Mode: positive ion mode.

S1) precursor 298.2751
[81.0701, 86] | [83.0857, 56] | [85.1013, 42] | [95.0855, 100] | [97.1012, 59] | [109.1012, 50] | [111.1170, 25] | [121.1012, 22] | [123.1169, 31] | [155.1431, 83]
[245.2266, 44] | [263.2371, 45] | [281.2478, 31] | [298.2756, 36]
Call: Composition C18H36NO2+; not identified further. Likely class: Fatty Acyls. It comes off at 6.0 min.

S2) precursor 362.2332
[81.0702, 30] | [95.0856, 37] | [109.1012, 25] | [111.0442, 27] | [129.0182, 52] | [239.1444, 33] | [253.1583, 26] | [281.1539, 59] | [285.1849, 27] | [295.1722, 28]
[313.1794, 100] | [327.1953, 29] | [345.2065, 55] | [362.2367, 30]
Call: Likely formula C21H28O4 ([M+NH4]+, ion C21H32NO4+). It comes off at 6.0 min.
Structure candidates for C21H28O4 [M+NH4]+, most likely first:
0.06 COC(=O)C1(C(=O)OC)CC(C2C3CCCC32)=C(C2C3CCCC32)C1
0.04 COC(=O)CCCCC#CCC#CCC#CCCCCCC(=O)OC (in silico)
0.90 other

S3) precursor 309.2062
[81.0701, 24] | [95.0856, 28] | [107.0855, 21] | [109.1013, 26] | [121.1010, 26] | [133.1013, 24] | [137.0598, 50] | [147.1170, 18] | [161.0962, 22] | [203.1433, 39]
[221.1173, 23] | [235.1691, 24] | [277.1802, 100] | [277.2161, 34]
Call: Composition C18H29O4+; not identified further. It comes off at 6.1 min.

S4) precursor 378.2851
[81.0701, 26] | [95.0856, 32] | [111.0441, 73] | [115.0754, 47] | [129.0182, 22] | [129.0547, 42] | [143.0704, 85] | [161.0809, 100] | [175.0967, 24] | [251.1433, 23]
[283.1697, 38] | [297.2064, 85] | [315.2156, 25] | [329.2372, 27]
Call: Likely formula C19H36O6 ([M+NH4]+, ion C19H40NO6+). It comes off at 6.1 min.

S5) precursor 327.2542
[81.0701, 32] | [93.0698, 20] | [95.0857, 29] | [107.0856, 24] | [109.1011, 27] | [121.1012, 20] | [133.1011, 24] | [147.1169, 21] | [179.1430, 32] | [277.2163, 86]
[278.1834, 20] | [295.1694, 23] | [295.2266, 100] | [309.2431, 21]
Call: Likely formula C19H34O4 ([M+H]+, ion C19H35O4+). It comes off at 6.1 min.

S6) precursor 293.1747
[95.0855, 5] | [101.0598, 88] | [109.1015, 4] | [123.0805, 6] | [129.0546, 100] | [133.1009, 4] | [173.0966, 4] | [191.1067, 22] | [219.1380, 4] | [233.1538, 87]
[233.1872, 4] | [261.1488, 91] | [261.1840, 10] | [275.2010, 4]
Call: Likely formula C17H24O4 ([M+H]+, ion C17H25O4+). It comes off at 6.1 min.
Structure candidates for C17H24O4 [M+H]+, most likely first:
0.11 COC(=O)CCCC(=O)c1cc(C(C)C)c(OC)cc1C
0.06 methyl 5-(4-ethoxy-2,3,6-trimethylphenyl)-5-oxopentanoate, CCOc1cc(C)c(C(=O)CCCC(=O)OC)c(C)c1C
0.83 other

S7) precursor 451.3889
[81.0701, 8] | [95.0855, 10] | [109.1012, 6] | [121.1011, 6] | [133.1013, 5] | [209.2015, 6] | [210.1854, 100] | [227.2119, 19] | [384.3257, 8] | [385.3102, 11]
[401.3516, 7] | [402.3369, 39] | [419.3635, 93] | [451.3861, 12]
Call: Composition C27H51N2O3+; not identified further. It comes off at 6.1 min.

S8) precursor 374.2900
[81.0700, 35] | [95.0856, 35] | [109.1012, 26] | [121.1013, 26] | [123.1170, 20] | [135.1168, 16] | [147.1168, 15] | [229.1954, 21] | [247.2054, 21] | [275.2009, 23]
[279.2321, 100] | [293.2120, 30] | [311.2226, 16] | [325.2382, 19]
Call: Likely formula C20H36O5 ([M+NH4]+, ion C20H40NO5+). It comes off at 6.1 min.

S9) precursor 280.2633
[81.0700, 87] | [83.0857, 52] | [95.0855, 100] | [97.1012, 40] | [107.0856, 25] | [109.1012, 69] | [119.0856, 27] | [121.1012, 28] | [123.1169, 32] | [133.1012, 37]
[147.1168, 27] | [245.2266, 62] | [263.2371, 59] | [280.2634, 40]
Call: Composition C18H34NO+; not identified further. It comes off at 6.1 min.

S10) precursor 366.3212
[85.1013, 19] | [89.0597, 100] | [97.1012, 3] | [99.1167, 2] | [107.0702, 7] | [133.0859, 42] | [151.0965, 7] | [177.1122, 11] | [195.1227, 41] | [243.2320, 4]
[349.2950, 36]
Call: Likely formula C19H40O5 ([M+NH4]+, ion C19H44NO5+). It comes off at 6.1 min.
Structure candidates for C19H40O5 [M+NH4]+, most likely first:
0.49 2-[2-[2-(2-undecoxyethoxy)ethoxy]ethoxy]ethanol, CCCCCCCCCCCOCCOCCOCCOCCO
0.51 other

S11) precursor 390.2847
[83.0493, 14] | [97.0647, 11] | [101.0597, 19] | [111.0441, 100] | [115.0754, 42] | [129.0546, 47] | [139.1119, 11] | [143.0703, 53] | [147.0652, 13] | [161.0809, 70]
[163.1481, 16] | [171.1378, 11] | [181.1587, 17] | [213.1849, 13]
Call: Likely formula C20H36O6 ([M+NH4]+, ion C20H40NO6+). Likely class: Fatty Acyls. It comes off at 6.2 min.

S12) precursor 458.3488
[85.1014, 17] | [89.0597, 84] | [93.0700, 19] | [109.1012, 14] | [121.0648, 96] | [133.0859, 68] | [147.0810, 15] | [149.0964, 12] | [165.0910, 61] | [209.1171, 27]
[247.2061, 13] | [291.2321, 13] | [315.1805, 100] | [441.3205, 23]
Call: Composition C25H48NO6+; not identified further. It comes off at 6.2 min.

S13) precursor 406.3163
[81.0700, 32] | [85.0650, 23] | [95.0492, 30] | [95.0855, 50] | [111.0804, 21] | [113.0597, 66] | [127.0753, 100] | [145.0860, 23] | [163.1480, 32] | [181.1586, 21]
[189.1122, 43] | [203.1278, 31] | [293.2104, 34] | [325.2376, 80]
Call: Likely formula C21H40O6 ([M+NH4]+, ion C21H44NO6+). It comes off at 6.2 min.

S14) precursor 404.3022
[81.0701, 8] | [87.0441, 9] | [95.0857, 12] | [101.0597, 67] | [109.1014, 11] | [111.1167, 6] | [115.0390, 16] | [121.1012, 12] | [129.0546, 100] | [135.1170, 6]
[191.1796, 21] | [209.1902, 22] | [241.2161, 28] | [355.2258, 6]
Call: Likely formula C21H38O6 ([M+NH4]+, ion C21H42NO6+). It comes off at 6.3 min.

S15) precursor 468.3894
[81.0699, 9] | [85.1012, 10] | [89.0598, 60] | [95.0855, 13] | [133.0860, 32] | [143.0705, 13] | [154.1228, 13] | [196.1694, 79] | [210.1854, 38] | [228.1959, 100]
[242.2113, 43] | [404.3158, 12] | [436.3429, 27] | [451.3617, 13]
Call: Composition C24H54NO7+; not identified further. It comes off at 6.3 min.

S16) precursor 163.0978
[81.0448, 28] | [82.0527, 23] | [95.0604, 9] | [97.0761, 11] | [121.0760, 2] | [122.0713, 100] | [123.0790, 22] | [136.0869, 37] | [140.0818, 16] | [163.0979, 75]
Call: Composition C8H11N4+; not identified further. It comes off at 6.3 min.

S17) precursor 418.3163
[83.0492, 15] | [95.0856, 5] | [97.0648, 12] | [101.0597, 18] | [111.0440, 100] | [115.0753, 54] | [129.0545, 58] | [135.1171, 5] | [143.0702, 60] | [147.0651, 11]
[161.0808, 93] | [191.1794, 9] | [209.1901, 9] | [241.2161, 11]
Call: Likely formula C22H40O6 ([M+NH4]+, ion C22H44NO6+). It comes off at 6.3 min.

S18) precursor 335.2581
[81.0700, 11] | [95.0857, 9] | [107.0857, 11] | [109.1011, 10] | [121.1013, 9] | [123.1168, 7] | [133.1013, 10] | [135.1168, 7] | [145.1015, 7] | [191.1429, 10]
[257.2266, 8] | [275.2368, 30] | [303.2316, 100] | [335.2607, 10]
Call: Likely formula C21H34O3 ([M+H]+, ion C21H35O3+). It comes off at 6.3 min.

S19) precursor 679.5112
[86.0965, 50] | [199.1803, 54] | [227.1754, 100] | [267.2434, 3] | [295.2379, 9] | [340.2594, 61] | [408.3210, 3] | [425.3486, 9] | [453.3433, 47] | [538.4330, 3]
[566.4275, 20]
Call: Composition C36H67N6O6+; not identified further. It comes off at 6.4 min.

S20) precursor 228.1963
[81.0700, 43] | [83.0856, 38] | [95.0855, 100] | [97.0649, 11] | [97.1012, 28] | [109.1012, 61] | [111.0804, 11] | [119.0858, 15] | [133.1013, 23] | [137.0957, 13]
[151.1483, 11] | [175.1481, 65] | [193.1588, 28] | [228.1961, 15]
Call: Composition C13H26NO2+; not identified further. It comes off at 6.4 min.

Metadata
Source given for the study: environmental samples
Mass spectrometer: Q Exactive
Study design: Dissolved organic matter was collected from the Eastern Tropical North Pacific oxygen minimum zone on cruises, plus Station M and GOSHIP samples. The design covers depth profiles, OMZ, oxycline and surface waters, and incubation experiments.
Extract: solid phase extraction (PPL), methanol
Material: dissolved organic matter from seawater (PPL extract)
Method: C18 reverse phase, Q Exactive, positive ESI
Study: Lab ETNP 2017 and 2018
